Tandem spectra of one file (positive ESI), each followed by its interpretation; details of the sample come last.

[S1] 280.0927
280.0921=309 <C8H20NNaO6P+ (precursor)>
221.0190=1000 <C5H11NaO6P+ loss of C3H9N>
104.1071=771 <C5H14NO+>
86.0966=158 <C5H12N+>
Best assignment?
Ion formula C8H20NNaO6P+; adduct and structure open. Likely class: Glycerophospholipids. Retention 0.2 min.

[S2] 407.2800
371.2587=340 <C24H35O3+ loss of 2 H2O>
360.3251=252
353.2483=1000 <C24H33O2+ loss of 3 H2O>
343.2656=233
335.2372=924 <C24H31O+ loss of H8O4>
215.1772=224
201.1656=229
159.1169=379 <C12H15+>
157.1007=333 <C12H13+>
147.1169=324 <C11H15+>
145.1006=235 <C11H13+>
143.9365=215
135.1170=188 <C10H15+>
123.0810=247 <C8H11O+>
109.1009=224 <C8H13+>
95.0856=289 <C7H11+>
81.0698=229 <C6H9+>
70.9539=183
67.0547=196 <C5H7+>
65.9921=207
Identity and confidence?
Ion formula C24H39O5+; adduct and structure open. Likely class: Steroids and steroid derivatives. Retention 4.9 min.

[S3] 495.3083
229.0480=77 <C11H10NaO4+>
184.0737=292 <C9H12O4+•>
173.0217=167 <C8H6NaO3+>
155.0105=1000
109.1014=46 <C8H13+>
104.1071=248
98.9842=535
97.1015=43 <C7H13+>
95.0857=86 <C7H11+>
86.0968=45
83.0860=41 <C6H11+>
81.0702=80 <C6H9+>
What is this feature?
Ion formula C29H44NaO5+; adduct and structure open. Another ion of the same compound would help confirm this. Retention 6.9 min.

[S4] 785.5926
358.2839=99
357.2794=1000 <C24H37O2+>
339.2680=118 <C24H35O+>
321.2578=60 <C24H33+>
243.2115=76 <C18H27+>
229.1956=49 <C17H25+>
221.1546=74 <C14H21O2+>
215.1793=100 <C16H23+>
195.1382=72 <C12H19O2+>
161.1330=52 <C12H17+>
149.1327=65 <C11H17+>
147.1166=53 <C11H15+>
135.1167=95 <C10H15+>
95.0855=53 <C7H11+>
86.0965=133
84.0810=75
81.0700=52 <C6H9+>
72.0812=62
70.0655=97
Which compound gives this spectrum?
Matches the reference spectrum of Deoxycholic acid. Formula C24H40O4, ion [2M+H]+, structure CC(CCC(=O)O)C1CCC2C3CCC4CC(O)CCC4(C)C3CC(O)C12C. The isomer ChenoDeoxyCholic acid (CC(CCC(=O)O)C1CCC2C3C(O)CC4CC(O)CCC4(C)C3CCC12C) fits about as well. Retention 5.7 min.

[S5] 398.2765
131.0704=1000 <C6H11O3+>
103.0756=141 <C5H11O2+>
86.0965=116
59.0497=694 <C3H7O+>
What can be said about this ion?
Ion C18H40NO8+, likely [M+NH4]+ of C18H36O8; structure open. Likely class: Organooxygen compounds. Retention 3.8 min.
Candidates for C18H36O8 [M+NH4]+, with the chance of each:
- CC(O)COC(C)COC(C)COC(C)COC(C)COC(C)C(=O)O (in silico), p=0.20
- CC(O)COC(C)COC(C)COC(C)C(=O)OC(C)COC(C)CO, p=0.03
- other, p=0.77

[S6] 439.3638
439.3641=1000 <C24H47N4O3+ (precursor)>
422.3376=67 <C24H44N3O3+ loss of NH3>
407.7737=43
380.3167=91 <C23H42NO3+ loss of CH5N3>
299.2589=49 <C18H35O3+>
175.1195=227 <C6H15N4O2+>
158.0926=365 <C6H12N3O2+>
116.0704=187 <C5H10NO2+>
115.0869=52 <C5H11N2O+>
112.0868=89 <C5H10N3+>
95.0859=68 <C7H11+>
70.0654=283 <C4H8N+>
62.0565=40
Which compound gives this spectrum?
Ion C24H47N4O3+, likely [M+H]+ of C24H46N4O3; structure open. Likely class: Carboxylic acids and derivatives. Retention 6.1 min.

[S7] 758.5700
184.0735=1000 <C5H15NO4P+>
86.0965=163 <C5H12N+>
59.0496=100 <C3H7O+>
What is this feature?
Lipid PC 34:2 (C42H80NO8P, [M+H]+); chains and positions are not fixed. Retention 8.3 min.

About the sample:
Species: Mus musculus
Acquired on: Q Exactive
Method: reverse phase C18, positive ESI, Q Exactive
Extract: methanol-water (1:1)
Material: caecum
Dataset: ABX 3D Mouse Plates 1-16
